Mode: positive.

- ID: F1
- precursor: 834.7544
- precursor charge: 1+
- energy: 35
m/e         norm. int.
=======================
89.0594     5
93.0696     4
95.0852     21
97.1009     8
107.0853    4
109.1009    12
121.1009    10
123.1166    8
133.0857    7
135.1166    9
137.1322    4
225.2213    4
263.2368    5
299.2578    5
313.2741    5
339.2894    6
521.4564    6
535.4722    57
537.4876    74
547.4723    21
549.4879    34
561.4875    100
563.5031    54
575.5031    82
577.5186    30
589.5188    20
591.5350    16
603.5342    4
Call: [M+NH4]+ of TG 49:2, C52H96O6 (rule-based lipid annotation). RT = 738 s.
Peak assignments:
  93.0696: C7H9+
  95.0852: C7H11+
  97.1009: C7H13+
  107.0853: C8H11+
  109.1009: C8H13+
  123.1166: C9H15+
  137.1322: C10H17+
  263.2368: C18H31O+
  299.2578: C18H35O3+
  313.2741: C19H37O3+
  339.2894: C21H39O3+
  521.4564: C33H61O4+
  535.4722: C34H63O4+
  537.4876: C34H65O4+
  547.4723: C35H63O4+
  549.4879: C35H65O4+
  561.4875: C36H65O4+
  563.5031: C36H67O4+
  575.5031: C37H67O4+
  577.5186: C37H69O4+
  589.5188: C38H69O4+
  591.5350: C38H71O4+

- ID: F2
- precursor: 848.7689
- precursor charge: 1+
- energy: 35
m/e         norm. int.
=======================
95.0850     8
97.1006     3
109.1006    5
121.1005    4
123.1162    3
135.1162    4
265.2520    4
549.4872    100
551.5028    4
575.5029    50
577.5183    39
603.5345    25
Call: Lipid: TG 50:2 (C53H98O6, [M+NH4]+). Sum composition; the individual chains are not resolved. RT = 740 s.
Peak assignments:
  95.0850: C7H11+
  109.1006: C8H13+
  549.4872: C35H65O4+
  575.5029: C37H67O4+
  577.5183: C37H69O4+
  603.5345: C39H71O4+

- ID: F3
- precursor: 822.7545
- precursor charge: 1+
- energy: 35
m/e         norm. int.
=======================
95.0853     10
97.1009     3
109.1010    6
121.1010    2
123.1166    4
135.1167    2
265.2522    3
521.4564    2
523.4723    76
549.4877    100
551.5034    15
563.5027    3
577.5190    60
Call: triacylglycerol; TG 48:1; C51H96O6; [M+NH4]+. Only the total of carbons and double bonds is known. RT = 741 s.
Peak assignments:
  95.0853: C7H11+
  109.1010: C8H13+
  523.4723: C33H63O4+
  549.4877: C35H65O4+
  551.5034: C35H67O4+
  577.5190: C37H69O4+

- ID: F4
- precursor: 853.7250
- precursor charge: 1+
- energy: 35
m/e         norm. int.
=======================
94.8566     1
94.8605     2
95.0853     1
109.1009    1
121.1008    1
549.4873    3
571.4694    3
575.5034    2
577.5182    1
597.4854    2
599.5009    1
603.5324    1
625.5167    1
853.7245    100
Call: C53H98NaO6+; most likely C53H98O6 as [M+Na]+. No structure assigned. Class: Glycerolipids. RT = 741 s.
Peak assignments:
  95.0853: C7H11+
  109.1009: C8H13+
  549.4873: C35H65O4+
  575.5034: C37H67O4+
  597.4854: C37H66NaO4+
  625.5167: C39H70NaO4+
  853.7245: C53H98NaO6+ (precursor)

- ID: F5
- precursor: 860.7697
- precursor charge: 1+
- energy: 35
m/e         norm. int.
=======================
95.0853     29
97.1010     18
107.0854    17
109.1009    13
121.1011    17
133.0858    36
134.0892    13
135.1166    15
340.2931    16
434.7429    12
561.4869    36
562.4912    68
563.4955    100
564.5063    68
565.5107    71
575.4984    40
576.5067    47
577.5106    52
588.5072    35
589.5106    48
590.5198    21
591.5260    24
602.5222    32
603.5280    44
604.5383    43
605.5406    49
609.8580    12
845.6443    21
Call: Lipid: TG 51:3 (C54H98O6, [M+NH4]+). Only the total of carbons and double bonds is known. RT = 741 s.
Peak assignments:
  95.0853: C7H11+
  97.1010: C7H13+
  107.0854: C8H11+
  109.1009: C8H13+
  561.4869: C36H65O4+

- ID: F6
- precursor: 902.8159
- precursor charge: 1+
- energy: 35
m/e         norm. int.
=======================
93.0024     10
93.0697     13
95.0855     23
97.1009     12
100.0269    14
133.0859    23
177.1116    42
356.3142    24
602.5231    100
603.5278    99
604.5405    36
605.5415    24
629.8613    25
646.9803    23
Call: The ion is C57H108NO6+. Class: Glycerolipids. RT = 741 s.
Peak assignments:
  93.0697: C7H9+
  95.0855: C7H11+
  97.1009: C7H13+
  356.3142: C21H42NO3+
  602.5231: C39H70O4+•
  604.5405: C39H72O4+•

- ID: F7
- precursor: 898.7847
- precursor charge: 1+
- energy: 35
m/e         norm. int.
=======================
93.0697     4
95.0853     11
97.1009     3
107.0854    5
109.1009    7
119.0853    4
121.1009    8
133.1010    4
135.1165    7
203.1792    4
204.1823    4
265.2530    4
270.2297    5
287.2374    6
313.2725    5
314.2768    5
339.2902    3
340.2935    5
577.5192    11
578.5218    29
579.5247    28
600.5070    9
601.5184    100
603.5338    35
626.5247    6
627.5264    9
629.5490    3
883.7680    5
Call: C57H104NO6+; most likely C57H100O6 as [M+NH4]+. No structure assigned. Class: Glycerolipids. RT = 741 s.
Peak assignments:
  95.0853: C7H11+
  107.0854: C8H11+
  109.1009: C8H13+
  203.1792: C15H23+
  287.2374: C20H31O+
  313.2725: C19H37O3+
  577.5192: C37H69O4+
  601.5184: C39H69O4+
  603.5338: C39H71O4+

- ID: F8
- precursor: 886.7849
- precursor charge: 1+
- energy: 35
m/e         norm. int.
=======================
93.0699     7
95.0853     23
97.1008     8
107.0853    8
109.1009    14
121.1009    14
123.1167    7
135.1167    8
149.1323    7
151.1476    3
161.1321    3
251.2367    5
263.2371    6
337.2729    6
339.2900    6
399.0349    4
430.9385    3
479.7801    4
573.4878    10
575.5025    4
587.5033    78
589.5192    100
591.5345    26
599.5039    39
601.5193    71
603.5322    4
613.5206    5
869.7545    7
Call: [M+NH4]+ of TG 53:4, C56H100O6 (rule-based lipid annotation). RT = 742 s.
Peak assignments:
  93.0699: C7H9+
  95.0853: C7H11+
  97.1008: C7H13+
  107.0853: C8H11+
  109.1009: C8H13+
  123.1167: C9H15+
  149.1323: C11H17+
  251.2367: C17H31O+
  263.2371: C18H31O+
  337.2729: C21H37O3+
  339.2900: C21H39O3+
  573.4878: C37H65O4+
  575.5025: C37H67O4+
  587.5033: C38H67O4+
  589.5192: C38H69O4+
  591.5345: C38H71O4+
  599.5039: C39H67O4+
  601.5193: C39H69O4+
  613.5206: C40H69O4+
  869.7545: C56H101O6+ (loss of NH3)

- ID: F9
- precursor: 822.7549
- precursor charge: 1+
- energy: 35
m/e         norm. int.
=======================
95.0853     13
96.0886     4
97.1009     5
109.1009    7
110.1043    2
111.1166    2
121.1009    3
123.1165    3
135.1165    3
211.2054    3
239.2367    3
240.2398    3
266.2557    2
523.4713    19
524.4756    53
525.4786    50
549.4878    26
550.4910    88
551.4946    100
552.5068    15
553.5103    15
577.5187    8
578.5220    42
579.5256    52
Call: triacylglycerol; TG 48:1; C51H96O6; [M+NH4]+. RT = 743 s.
Peak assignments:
  95.0853: C7H11+
  97.1009: C7H13+
  109.1009: C8H13+
  523.4713: C33H63O4+
  549.4878: C35H65O4+
  577.5187: C37H69O4+

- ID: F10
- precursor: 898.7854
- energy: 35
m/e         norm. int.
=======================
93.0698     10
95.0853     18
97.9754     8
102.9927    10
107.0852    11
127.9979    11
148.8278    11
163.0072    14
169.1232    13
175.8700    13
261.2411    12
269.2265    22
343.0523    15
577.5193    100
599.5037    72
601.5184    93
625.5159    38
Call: Unassigned. RT = 745 s

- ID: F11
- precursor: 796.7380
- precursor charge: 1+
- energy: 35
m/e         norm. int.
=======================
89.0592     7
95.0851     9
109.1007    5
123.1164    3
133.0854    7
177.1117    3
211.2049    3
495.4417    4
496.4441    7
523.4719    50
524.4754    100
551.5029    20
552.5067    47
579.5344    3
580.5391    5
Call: triacylglycerol; TG 46:0; C49H94O6; [M+NH4]+. Sum composition; the individual chains are not resolved. RT = 746 s.
Peak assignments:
  95.0851: C7H11+
  109.1007: C8H13+
  523.4719: C33H63O4+
  551.5029: C35H67O4+

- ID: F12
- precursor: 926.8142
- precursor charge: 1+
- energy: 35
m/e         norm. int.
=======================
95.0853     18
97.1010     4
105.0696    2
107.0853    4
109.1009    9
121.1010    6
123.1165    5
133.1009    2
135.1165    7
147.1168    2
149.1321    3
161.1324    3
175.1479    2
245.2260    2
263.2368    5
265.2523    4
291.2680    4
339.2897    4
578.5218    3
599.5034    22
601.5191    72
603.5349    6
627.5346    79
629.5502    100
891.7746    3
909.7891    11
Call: triacylglycerol; TG 56:5; C59H104O6; [M+NH4]+. Sum composition; the individual chains are not resolved. RT = 748 s.
Peak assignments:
  95.0853: C7H11+
  107.0853: C8H11+
  109.1009: C8H13+
  123.1165: C9H15+
  263.2368: C18H31O+
  265.2523: C18H33O+
  339.2897: C21H39O3+
  599.5034: C39H67O4+
  601.5191: C39H69O4+
  603.5349: C39H71O4+
  627.5346: C41H71O4+
  629.5502: C41H73O4+
  909.7891: C59H105O6+ (loss of NH3)

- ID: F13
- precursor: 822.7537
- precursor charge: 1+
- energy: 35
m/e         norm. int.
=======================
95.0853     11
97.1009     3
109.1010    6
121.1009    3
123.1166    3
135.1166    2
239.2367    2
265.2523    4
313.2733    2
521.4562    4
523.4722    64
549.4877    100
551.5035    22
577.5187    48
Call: [M+NH4]+ of TG 48:1, C51H96O6 (rule-based lipid annotation). RT = 749 s.
Peak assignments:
  95.0853: C7H11+
  109.1010: C8H13+
  521.4562: C33H61O4+
  523.4722: C33H63O4+
  549.4877: C35H65O4+
  551.5035: C35H67O4+
  577.5187: C37H69O4+

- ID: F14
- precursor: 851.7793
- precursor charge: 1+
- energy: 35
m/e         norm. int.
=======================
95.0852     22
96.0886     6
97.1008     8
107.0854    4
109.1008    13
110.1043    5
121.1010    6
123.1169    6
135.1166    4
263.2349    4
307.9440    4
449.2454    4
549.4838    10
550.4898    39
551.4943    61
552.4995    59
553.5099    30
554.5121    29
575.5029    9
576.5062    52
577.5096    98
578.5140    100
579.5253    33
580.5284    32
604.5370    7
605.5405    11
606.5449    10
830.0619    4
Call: The ion is C52H103N2O6+. This ion alone may not settle the call. RT = 749 s.
Peak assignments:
  95.0852: C7H11+
  97.1008: C7H13+
  109.1008: C8H13+
  123.1169: C9H15+
  549.4838: C30H65N2O6+
  552.4995: C34H66NO4+
  554.5121: C34H68NO4+
  578.5140: C36H68NO4+
  580.5284: C36H70NO4+
  606.5449: C38H72NO4+

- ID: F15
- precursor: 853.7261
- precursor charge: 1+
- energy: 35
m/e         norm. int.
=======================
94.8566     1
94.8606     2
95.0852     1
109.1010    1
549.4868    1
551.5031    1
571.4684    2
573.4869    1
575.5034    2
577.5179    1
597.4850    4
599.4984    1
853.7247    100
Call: C53H98NaO6+; most likely C53H98O6 as [M+Na]+. No structure assigned. Class: Glycerolipids. RT = 750 s.
Peak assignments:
  95.0852: C7H11+
  109.1010: C8H13+
  551.5031: C35H67O4+
  575.5034: C37H67O4+
  597.4850: C37H66NaO4+
  599.4984: C37H68NaO4+
  853.7247: C53H98NaO6+ (precursor)

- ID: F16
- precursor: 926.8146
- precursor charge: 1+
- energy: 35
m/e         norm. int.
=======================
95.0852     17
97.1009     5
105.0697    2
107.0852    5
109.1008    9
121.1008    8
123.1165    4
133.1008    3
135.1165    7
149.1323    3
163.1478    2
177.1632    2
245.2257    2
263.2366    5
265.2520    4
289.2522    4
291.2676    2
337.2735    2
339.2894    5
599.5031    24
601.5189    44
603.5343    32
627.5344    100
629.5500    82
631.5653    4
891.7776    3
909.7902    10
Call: [M+NH4]+ of TG 56:5, C59H104O6 (rule-based lipid annotation). Sum composition; the individual chains are not resolved. RT = 751 s.
Peak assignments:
  95.0852: C7H11+
  97.1009: C7H13+
  107.0852: C8H11+
  109.1008: C8H13+
  123.1165: C9H15+
  263.2366: C18H31O+
  265.2520: C18H33O+
  289.2522: C20H33O+
  339.2894: C21H39O3+
  599.5031: C39H67O4+
  601.5189: C39H69O4+
  603.5343: C39H71O4+
  627.5344: C41H71O4+
  629.5500: C41H73O4+
  909.7902: C59H105O6+ (loss of NH3)

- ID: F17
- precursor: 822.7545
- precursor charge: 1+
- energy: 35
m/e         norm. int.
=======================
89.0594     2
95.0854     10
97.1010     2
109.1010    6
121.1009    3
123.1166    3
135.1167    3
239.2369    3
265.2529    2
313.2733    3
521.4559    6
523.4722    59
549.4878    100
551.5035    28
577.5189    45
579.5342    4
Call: Level 3: TG 48:1 | C51H96O6 | [M+NH4]+. Sum composition; the individual chains are not resolved. RT = 752 s.
Peak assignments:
  95.0854: C7H11+
  109.1010: C8H13+
  521.4559: C33H61O4+
  523.4722: C33H63O4+
  549.4878: C35H65O4+
  551.5035: C35H67O4+
  577.5189: C37H69O4+
  579.5342: C37H71O4+

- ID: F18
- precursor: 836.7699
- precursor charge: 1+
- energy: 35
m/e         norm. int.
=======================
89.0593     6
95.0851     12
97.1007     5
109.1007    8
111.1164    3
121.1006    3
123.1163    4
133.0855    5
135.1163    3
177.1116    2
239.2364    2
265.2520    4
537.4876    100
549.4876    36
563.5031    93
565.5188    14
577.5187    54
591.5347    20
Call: Lipid: TG 49:1 (C52H98O6, [M+NH4]+). Sum composition; the individual chains are not resolved. RT = 752 s.
Peak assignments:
  95.0851: C7H11+
  97.1007: C7H13+
  109.1007: C8H13+
  123.1163: C9H15+
  265.2520: C18H33O+
  537.4876: C34H65O4+
  549.4876: C35H65O4+
  563.5031: C36H67O4+
  565.5188: C36H69O4+
  577.5187: C37H69O4+
  591.5347: C38H71O4+

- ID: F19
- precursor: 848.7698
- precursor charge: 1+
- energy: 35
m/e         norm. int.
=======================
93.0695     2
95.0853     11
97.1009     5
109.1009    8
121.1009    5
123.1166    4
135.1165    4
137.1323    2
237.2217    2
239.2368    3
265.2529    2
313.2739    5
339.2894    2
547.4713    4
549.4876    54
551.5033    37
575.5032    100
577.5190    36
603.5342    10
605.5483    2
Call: [M+NH4]+ of TG 50:2, C53H98O6 (rule-based lipid annotation). Only the total of carbons and double bonds is known. RT = 752 s.
Peak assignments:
  95.0853: C7H11+
  97.1009: C7H13+
  109.1009: C8H13+
  123.1166: C9H15+
  313.2739: C19H37O3+
  547.4713: C35H63O4+
  549.4876: C35H65O4+
  551.5033: C35H67O4+
  575.5032: C37H67O4+
  577.5190: C37H69O4+
  603.5342: C39H71O4+

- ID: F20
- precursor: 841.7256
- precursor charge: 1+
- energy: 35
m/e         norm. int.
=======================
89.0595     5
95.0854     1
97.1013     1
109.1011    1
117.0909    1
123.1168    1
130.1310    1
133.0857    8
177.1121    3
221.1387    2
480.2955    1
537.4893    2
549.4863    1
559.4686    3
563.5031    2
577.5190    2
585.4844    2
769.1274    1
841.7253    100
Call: C52H98NaO6+; most likely C52H98O6 as [M+Na]+. No structure assigned. Class: Glycerolipids. RT = 754 s.
Peak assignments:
  95.0854: C7H11+
  97.1013: C7H13+
  109.1011: C8H13+
  117.0909: C6H13O2+
  123.1168: C9H15+
  563.5031: C36H67O4+
  577.5190: C37H69O4+
  585.4844: C36H66NaO4+
  841.7253: C52H98NaO6+ (precursor)

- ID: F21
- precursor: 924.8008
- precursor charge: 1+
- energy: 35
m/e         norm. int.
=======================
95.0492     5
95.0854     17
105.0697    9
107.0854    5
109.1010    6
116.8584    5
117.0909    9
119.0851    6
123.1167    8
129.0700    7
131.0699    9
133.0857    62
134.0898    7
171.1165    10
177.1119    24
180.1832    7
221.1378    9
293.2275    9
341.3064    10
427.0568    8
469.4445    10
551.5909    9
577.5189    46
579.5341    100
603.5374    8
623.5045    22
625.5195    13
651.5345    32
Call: [M+NH4]+ of TG 56:6, C59H102O6 (rule-based lipid annotation). Only the total of carbons and double bonds is known. RT = 754 s.
Peak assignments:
  95.0492: C6H7O+
  95.0854: C7H11+
  105.0697: C8H9+
  107.0854: C8H11+
  109.1010: C8H13+
  117.0909: C6H13O2+
  119.0851: C9H11+
  123.1167: C9H15+
  129.0700: C10H9+
  131.0699: C6H11O3+
  171.1165: C13H15+
  341.3064: C24H39N+•
  577.5189: C37H69O4+
  579.5341: C37H71O4+
  623.5045: C41H67O4+
  625.5195: C41H69O4+
  651.5345: C43H71O4+

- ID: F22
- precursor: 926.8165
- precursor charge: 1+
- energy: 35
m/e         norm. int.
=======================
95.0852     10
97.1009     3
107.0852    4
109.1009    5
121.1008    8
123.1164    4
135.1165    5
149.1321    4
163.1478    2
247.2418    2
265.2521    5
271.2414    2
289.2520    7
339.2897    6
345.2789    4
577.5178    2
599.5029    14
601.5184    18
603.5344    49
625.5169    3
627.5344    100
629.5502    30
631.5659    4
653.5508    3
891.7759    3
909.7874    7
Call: [M+NH4]+ of TG 56:5, C59H104O6 (rule-based lipid annotation). Sum composition; the individual chains are not resolved. RT = 754 s.
Peak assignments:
  95.0852: C7H11+
  107.0852: C8H11+
  109.1009: C8H13+
  149.1321: C11H17+
  265.2521: C18H33O+
  289.2520: C20H33O+
  339.2897: C21H39O3+
  599.5029: C39H67O4+
  601.5184: C39H69O4+
  603.5344: C39H71O4+
  627.5344: C41H71O4+
  629.5502: C41H73O4+
  631.5659: C41H75O4+
  909.7874: C59H105O6+ (loss of NH3)

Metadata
Sample origin: Homo sapiens
Acquired on: Obitrap ID-X Tribrid
Clinical group: deceased body donor
Material: tibial bone
Time: 872 days post-mortem
Method: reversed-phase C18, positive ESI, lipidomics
Decomposition stage: Skeletonised
Data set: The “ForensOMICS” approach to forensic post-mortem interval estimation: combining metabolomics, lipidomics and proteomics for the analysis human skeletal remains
